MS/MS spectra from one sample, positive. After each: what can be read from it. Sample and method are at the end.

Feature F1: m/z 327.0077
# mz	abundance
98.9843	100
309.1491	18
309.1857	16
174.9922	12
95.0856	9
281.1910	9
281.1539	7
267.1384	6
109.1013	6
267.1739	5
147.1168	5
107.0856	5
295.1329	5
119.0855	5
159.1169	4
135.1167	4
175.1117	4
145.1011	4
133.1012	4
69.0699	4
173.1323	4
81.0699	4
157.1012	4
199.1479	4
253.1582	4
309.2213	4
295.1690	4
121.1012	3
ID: Ion formula C9H19Cl3O4P+; adduct and structure open. RT = 17.6 min.
Annotated peaks: 119.0855: C9H11+; 109.1013: C8H13+; 107.0856: C8H11+; 95.0856: C7H11+

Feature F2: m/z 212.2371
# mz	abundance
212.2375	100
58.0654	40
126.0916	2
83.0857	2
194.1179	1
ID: Ion formula C14H30N+; adduct and structure open. RT = 17.6 min.
Annotated peaks: 212.2375: C14H30N+ precursor; 83.0857: C6H11+; 58.0654: C3H8N+

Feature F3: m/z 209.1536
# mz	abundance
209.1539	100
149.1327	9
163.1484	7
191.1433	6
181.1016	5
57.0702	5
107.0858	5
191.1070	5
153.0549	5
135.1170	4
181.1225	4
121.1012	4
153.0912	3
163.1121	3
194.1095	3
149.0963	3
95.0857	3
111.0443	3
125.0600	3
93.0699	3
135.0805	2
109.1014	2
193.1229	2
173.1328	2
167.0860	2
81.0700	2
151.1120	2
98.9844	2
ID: Ion formula C13H21O2+; adduct and structure open. RT = 17.7 min.
Annotated peaks: 209.1539: C13H21O2+ precursor; 193.1229: C12H17O2+ (CH4 lost); 191.1433: C13H19O+ (H2O lost); 181.1225: C11H17O2+ (C2H4 lost); 173.1328: C13H17+ (2 H2O lost); 163.1484: C12H19+ (CH2O2 lost); 163.1121: C11H15O+ (C2H6O lost); 153.0912: C9H13O2+ (C4H8 lost); 151.1120: C10H15O+ (C3H6O lost); 149.1327: C11H17+ (C2H4O2 lost); 149.0963: C10H13O+ (C3H8O lost); 135.1170: C10H15+ (C3H6O2 lost); 135.0805: C9H11O+ (C4H10O lost); 125.0600: C7H9O2+ (C6H12 lost); 121.1012: C9H13+ (C4H8O2 lost); 111.0443: C6H7O2+ (C7H14 lost); 109.1014: C8H13+; 107.0858: C8H11+; 95.0857: C7H11+; 93.0699: C7H9+; 81.0700: C6H9+; 57.0702: C4H9+

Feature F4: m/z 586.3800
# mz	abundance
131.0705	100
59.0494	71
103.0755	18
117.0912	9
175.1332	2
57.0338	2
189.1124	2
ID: C27H56NO12+; most likely C27H52O12 as [M+NH4]+. No structure assigned. RT = 17.7 min.
Annotated peaks: 131.0705: C6H11O3+; 117.0912: C6H13O2+; 103.0755: C5H11O2+; 59.0494: C3H7O+

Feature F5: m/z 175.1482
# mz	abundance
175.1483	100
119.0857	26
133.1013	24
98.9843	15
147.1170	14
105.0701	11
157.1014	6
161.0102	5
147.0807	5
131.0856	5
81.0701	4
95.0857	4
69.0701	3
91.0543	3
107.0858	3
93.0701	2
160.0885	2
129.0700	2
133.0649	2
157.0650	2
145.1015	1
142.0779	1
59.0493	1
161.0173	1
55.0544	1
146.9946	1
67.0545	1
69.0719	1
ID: Ion formula C13H19+; adduct and structure open. RT = 17.7 min.
Annotated peaks: 175.1483: C13H19+ precursor; 147.1170: C11H15+ (C2H4 lost); 145.1015: C11H13+ (C2H6 lost); 133.1013: C10H13+ (C3H6 lost); 131.0856: C10H11+ (C3H8 lost); 119.0857: C9H11+ (C4H8 lost); 107.0858: C8H11+ (C5H8 lost); 105.0701: C8H9+ (C5H10 lost); 95.0857: C7H11+ (C6H8 lost); 93.0701: C7H9+ (C6H10 lost); 91.0543: C7H7+ (C6H12 lost); 81.0701: C6H9+ (C7H10 lost); 69.0701: C5H9+
Structure candidates for C13H20O [M+H-H2O]+, most likely first: Ionone, CC(=O)C=CC1C(C)=CCCC1(C)C (0.10); 2,4,7-Tridecatrienal, CCCCCC=CCC=CC=CC=O (0.06); CCC=CC=CC=CC=CC(O)CC (in silico) (0.04); 6-prop-1-en-2-yl-2,3,4,4a,5,6,7,8-octahydronaphthalen-2-ol, C=C(C)C1CCC2=CC(O)CCC2C1 (0.04); C=CC=CCC(O)C=CC=CCCC (in silico) (0.03); not listed (0.73)

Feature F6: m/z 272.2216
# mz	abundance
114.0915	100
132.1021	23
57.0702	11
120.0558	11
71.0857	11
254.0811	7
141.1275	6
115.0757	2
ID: C15H30NO3+; most likely C15H29NO3 as [M+H]+. No structure assigned. RT = 17.7 min.
Annotated peaks: 141.1275: C9H17O+; 132.1021: C6H14NO2+; 114.0915: C6H12NO+; 71.0857: C5H11+; 57.0702: C4H9+
Structure candidates for C15H29NO3 [M+H]+, most likely first: 6-(7-methyloctanoylamino)hexanoic acid, CC(C)CCCCCC(=O)NCCCCCC(=O)O (0.10); not listed (0.90)

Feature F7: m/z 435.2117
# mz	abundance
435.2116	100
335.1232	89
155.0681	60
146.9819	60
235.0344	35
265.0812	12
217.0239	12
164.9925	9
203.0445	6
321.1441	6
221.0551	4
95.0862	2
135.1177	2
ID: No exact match. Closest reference: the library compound, CCCCOCCOP(=O)(OCCOCCCC)OCCOCCC(C)O ([M+Na]+ 437.2275), shifted by -2.0157 (-H2). Ion C18H37NaO8P+, neutral C18H37O8P. Most simply two fewer hydrogens (one more ring or double bond), position undetermined. The scaffold is a hypothesis. RT = 17.7 min.
Annotated peaks: 435.2116: C18H37NaO8P+ precursor; 335.1232: C12H25NaO7P+; 321.1441: C12H27NaO6P+; 235.0344: C6H13NaO6P+; 221.0551: C6H15NaO5P+; 217.0239: C6H11NaO5P+; 203.0445: C6H13NaO4P+; 164.9925: C2H7NaO5P+; 155.0681: C6H12NaO3+; 146.9819: C2H5NaO4P+

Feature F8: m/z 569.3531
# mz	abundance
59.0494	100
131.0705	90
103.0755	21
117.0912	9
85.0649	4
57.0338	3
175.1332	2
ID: Best ion formula, uncertain: C27H53O12+. RT = 17.7 min.
Annotated peaks: 131.0705: C6H11O3+; 117.0912: C6H13O2+; 103.0755: C5H11O2+; 85.0649: C5H9O+; 59.0494: C3H7O+

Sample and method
Acquired on: Q Exactive HF
Run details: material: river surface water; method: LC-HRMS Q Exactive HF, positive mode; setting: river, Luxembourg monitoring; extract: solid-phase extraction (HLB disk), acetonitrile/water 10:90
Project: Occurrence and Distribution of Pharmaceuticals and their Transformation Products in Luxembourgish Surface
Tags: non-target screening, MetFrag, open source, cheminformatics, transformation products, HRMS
